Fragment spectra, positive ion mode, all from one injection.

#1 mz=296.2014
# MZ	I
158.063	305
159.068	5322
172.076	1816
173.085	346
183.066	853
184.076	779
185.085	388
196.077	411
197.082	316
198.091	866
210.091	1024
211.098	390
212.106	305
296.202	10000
The ion is C20H26NO+. Class: Quinolines and derivatives. Elutes at 474 s.
Assigned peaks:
- 172.076: C11H10NO+
- 184.076: C12H10NO+
- 196.077: C13H10NO+
- 198.091: C13H12NO+ (loss of C7H14)
- 210.091: C14H12NO+ (loss of C6H14)
- 212.106: C14H14NO+ (loss of C6H12)
- 296.202: precursor

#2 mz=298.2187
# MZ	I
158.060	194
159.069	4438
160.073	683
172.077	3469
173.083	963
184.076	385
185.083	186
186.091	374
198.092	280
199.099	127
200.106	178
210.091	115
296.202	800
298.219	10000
Level 3: C20H27NO | [M+H]+ | CCCCCCCCC=CCc1cc(=O)c2ccccc2[nH]1 or isomer The spectrum does not place double bonds or branches. Elutes at 475 s.
Assigned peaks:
- 158.060: C10H8NO+
- 172.077: C11H10NO+
- 184.076: C12H10NO+
- 186.091: C12H12NO+
- 198.092: C13H12NO+
- 200.106: C13H14NO+ (loss of C7H14)
- 298.219: precursor

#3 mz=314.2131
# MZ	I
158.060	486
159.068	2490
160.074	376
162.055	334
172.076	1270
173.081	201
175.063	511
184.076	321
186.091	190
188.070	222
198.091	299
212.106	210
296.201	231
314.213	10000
Likely formula C20H27NO2 ([M+H]+, ion C20H28NO2+). Class: Quinolines and derivatives. Elutes at 477 s.
Assigned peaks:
- 158.060: C10H8NO+
- 162.055: C9H8NO2+
- 172.076: C11H10NO+
- 184.076: C12H10NO+
- 186.091: C12H12NO+
- 188.070: C11H10NO2+
- 198.091: C13H12NO+
- 212.106: C14H14NO+
- 296.201: C20H26NO+ (loss of H2O)
- 314.213: precursor
Structure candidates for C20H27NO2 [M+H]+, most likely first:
- 0.30 2-((Z)-undec-4'-enyl)-4-hydroxyquinoline N-oxide, CCCCCCC=CCCCc1cc(O)c2ccccc2[n+]1[O-]
- 0.70 not listed

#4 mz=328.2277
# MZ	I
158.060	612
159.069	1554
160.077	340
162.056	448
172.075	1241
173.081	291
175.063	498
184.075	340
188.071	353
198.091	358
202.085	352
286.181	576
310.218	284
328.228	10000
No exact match. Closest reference: a known compound, CCCCCC=CCc1c(C)c(O)c2ccccc2[n+]1[O-] ([M+H]+ 286.1802), shifted by +42.0470 (+C3H6). (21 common, 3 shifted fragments) Ion C21H30NO2+, neutral C21H29NO2. The scaffold is a hypothesis. Elutes at 501 s.
Assigned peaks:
- 158.060: C10H8NO+
- 160.077: C10H10NO+
- 162.056: C9H8NO2+
- 172.075: C11H10NO+
- 184.075: C12H10NO+
- 188.071: C11H10NO2+
- 198.091: C13H12NO+
- 202.085: C12H12NO2+
- 286.181: C18H24NO2+ (loss of C3H6)
- 310.218: C21H28NO+ (loss of H2O)
- 328.228: precursor

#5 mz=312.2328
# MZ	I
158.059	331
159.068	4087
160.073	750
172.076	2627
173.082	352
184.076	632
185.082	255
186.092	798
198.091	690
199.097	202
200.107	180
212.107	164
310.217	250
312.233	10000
The ion is C21H30NO+. Class: Quinolines and derivatives. Elutes at 502 s.
Assigned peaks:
- 158.059: C10H8NO+
- 172.076: C11H10NO+
- 184.076: C12H10NO+
- 186.092: C12H12NO+
- 198.091: C13H12NO+
- 200.107: C13H14NO+
- 212.107: C14H14NO+
- 312.233: precursor

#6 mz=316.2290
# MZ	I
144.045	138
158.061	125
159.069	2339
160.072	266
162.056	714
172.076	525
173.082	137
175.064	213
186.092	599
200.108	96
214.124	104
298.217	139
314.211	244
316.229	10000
The ion is C20H30NO2+. Class: Quinolines and derivatives. Elutes at 507 s.
Assigned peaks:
- 144.045: C9H6NO+
- 158.061: C10H8NO+
- 162.056: C9H8NO2+
- 172.076: C11H10NO+
- 186.092: C12H12NO+
- 200.108: C13H14NO+
- 214.124: C14H16NO+
- 298.217: C20H28NO+ (loss of H2O)
- 316.229: precursor

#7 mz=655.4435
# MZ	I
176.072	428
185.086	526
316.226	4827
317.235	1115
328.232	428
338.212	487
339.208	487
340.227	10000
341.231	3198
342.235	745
Unknown. Elutes at 509 s.

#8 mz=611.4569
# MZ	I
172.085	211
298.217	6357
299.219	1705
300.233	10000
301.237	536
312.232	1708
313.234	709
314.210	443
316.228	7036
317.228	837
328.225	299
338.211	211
No annotation. Elutes at 510 s.

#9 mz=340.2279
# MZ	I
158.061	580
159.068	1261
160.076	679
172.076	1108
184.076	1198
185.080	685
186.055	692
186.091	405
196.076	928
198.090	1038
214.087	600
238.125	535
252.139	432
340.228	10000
Level 4: C22H30NO2+. Co-elutes with scan 7, which gives this ion as a fragment: possibly formed in the source. Elutes at 510 s.
Assigned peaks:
- 158.061: C10H8NO+
- 160.076: C10H10NO+
- 172.076: C11H10NO+
- 184.076: C12H10NO+
- 186.055: C11H8NO2+
- 186.091: C12H12NO+
- 196.076: C13H10NO+
- 198.090: C13H12NO+
- 214.087: C13H12NO2+
- 238.125: C16H16NO+
- 252.139: C17H18NO+ (loss of C5H12O)
- 340.228: precursor

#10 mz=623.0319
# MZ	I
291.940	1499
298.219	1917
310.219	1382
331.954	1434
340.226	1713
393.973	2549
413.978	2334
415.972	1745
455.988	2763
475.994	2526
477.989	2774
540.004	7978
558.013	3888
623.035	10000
Unassigned. Elutes at 510 s.

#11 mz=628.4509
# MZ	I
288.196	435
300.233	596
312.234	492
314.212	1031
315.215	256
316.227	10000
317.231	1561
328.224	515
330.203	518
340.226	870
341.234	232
No annotation. Elutes at 515 s.

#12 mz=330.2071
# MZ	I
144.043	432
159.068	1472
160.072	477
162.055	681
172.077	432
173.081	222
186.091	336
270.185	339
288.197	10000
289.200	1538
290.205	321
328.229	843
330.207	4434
Likely formula C20H27NO3 ([M+H]+, ion C20H28NO3+). Class: Quinolines and derivatives. Elutes at 516 s.
Assigned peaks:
- 144.043: C9H6NO+
- 162.055: C9H8NO2+
- 172.077: C11H10NO+
- 288.197: C18H26NO2+ (loss of C2H2O)
- 330.207: precursor
Structure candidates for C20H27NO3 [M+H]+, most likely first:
- 0.19 9-(4-oxo-1H-quinolin-2-yl)nonyl acetate, CC(=O)OCCCCCCCCCc1cc(=O)c2ccccc2[nH]1
- 0.12 CCCCCCCCCc1cc(=O)c2ccccc2n1OC(C)=O (in silico)
- 0.69 not listed

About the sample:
Organism: Pseudomonas aeruginosa
Instrument: maXis
Medium: LB
Material: bacterial culture
Strain: PAO1
Health: cystic fibrosis lung isolate
Title: MicrobialIsolates CFlungs
